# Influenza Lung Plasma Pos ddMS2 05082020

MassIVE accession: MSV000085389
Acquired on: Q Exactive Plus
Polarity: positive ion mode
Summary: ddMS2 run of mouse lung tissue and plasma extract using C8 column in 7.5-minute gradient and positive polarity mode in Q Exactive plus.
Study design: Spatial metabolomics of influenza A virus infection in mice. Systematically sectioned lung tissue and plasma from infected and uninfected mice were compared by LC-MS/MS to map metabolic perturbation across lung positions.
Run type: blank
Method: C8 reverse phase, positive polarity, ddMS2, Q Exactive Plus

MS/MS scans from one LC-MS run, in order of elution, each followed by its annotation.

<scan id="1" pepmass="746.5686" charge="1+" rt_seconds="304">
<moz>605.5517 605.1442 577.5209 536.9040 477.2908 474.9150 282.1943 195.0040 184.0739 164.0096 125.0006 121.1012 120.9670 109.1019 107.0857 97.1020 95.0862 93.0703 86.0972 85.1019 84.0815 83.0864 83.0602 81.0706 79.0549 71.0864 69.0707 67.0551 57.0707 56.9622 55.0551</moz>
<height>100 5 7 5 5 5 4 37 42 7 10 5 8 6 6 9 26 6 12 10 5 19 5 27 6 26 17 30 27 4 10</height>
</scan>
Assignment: The ion is C41H81NO8P+. Class: Glycerophospholipids. Confidence 0.99.
Annotated peaks: 605.5517 C39H73O4+; 577.5209 C37H69O4+; 184.0739 C5H15NO4P+; 125.0006 C2H6O4P+; 121.1012 C9H13+; 109.1019 C8H13+; 107.0857 C8H11+; 97.1020 C7H13+; 95.0862 C7H11+; 93.0703 C7H9+; 86.0972 C5H12N+; 85.1019 C6H13+; 84.0815 C5H10N+; 83.0864 C6H11+; 81.0706 C6H9+; 79.0549 C6H7+; 71.0864 C5H11+; 69.0707 C5H9+; 67.0551 C5H7+; 57.0707 C4H9+; 55.0551 C4H7+

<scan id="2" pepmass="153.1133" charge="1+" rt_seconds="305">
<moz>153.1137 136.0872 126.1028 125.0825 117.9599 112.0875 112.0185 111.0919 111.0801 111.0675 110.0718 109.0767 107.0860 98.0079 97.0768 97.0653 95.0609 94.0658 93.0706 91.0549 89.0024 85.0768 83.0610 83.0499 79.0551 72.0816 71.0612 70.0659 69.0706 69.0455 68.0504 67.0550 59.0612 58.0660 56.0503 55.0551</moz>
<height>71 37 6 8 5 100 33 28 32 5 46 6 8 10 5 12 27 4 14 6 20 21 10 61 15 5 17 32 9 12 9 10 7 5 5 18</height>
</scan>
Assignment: The ion is C7H13N4+. Confidence 0.94.
Annotated peaks: 153.1137 C7H13N4+ (precursor); 136.0872 C7H10N3+ (loss of NH3); 126.1028 C6H12N3+ (loss of HCN); 125.0825 C5H9N4+ (loss of C2H4); 112.0875 C5H10N3+ (loss of C2H3N); 111.0919 C6H11N2+ (loss of CH2N2); 111.0675 C4H7N4+ (loss of C3H6); 110.0718 C5H8N3+ (loss of C2H5N); 109.0767 C6H9N2+ (loss of CH4N2); 97.0768 C5H9N2+ (loss of C2H4N2); 95.0609 C5H7N2+ (loss of C2H6N2); 94.0658 C6H8N+ (loss of CH5N3); 85.0768 C4H9N2+ (loss of C3H4N2); 83.0610 C4H7N2+ (loss of C3H6N2); 72.0816 C4H10N+ (loss of C3H3N3); 71.0612 C3H7N2+ (loss of C4H6N2); 70.0659 C4H8N+ (loss of C3H5N3); 69.0706 C5H9+ (loss of C2H4N4); 69.0455 C3H5N2+ (loss of C4H8N2); 68.0504 C4H6N+ (loss of C3H7N3); 67.0550 C5H7+ (loss of C2H6N4); 59.0612 C2H7N2+ (loss of C5H6N2); 58.0660 C3H8N+ (loss of C4H5N3); 56.0503 C3H6N+ (loss of C4H7N3); 55.0551 C4H7+ (loss of C3H6N4)

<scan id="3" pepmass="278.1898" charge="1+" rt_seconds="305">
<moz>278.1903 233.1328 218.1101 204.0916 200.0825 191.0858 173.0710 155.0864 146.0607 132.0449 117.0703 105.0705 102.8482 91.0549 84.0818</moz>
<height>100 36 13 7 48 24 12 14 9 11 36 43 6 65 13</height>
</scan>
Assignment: The ion is C20H24N+. Class: Dibenzocycloheptenes. Confidence 1.00.
Annotated peaks: 278.1903 C20H24N+ (precursor); 233.1328 C18H17+ (loss of C2H7N); 218.1101 C17H14+•; 191.0858 C15H11+ (loss of C5H13N); 155.0864 C12H11+; 117.0703 C9H9+; 105.0705 C8H9+; 91.0549 C7H7+; 84.0818 C5H10N+

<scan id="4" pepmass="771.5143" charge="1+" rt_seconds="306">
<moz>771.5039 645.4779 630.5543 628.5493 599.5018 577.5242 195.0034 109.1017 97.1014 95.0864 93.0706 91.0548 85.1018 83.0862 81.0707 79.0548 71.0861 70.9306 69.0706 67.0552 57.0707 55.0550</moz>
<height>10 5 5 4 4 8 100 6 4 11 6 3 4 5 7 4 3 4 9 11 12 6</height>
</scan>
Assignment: Likely formula C40H77O10P ([M+Na]+, ion C40H77NaO10P+). Confidence 0.93.
Annotated peaks: 645.4779 C39H65O7+; 577.5242 C37H69O4+; 195.0034 C3H9NaO6P+; 109.1017 C8H13+; 97.1014 C7H13+; 95.0864 C7H11+; 93.0706 C7H9+; 83.0862 C6H11+; 81.0707 C6H9+; 79.0548 C6H7+; 69.0706 C5H9+; 67.0552 C5H7+; 57.0707 C4H9+; 55.0550 C4H7+

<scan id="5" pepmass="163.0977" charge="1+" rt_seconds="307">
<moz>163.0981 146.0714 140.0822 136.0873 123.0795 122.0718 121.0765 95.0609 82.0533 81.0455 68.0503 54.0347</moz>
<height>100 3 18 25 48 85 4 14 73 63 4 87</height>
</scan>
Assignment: The ion is C8H11N4+. Confidence 1.00.
Annotated peaks: 163.0981 C8H11N4+ (precursor); 136.0873 C7H10N3+ (loss of HCN); 123.0795 C6H9N3+•; 122.0718 C6H8N3+ (loss of C2H3N); 121.0765 C7H9N2+ (loss of CH2N2); 95.0609 C5H7N2+ (loss of C3H4N2); 81.0455 C4H5N2+ (loss of C4H6N2); 68.0503 C4H6N+ (loss of C4H5N3); 54.0347 C3H4N+
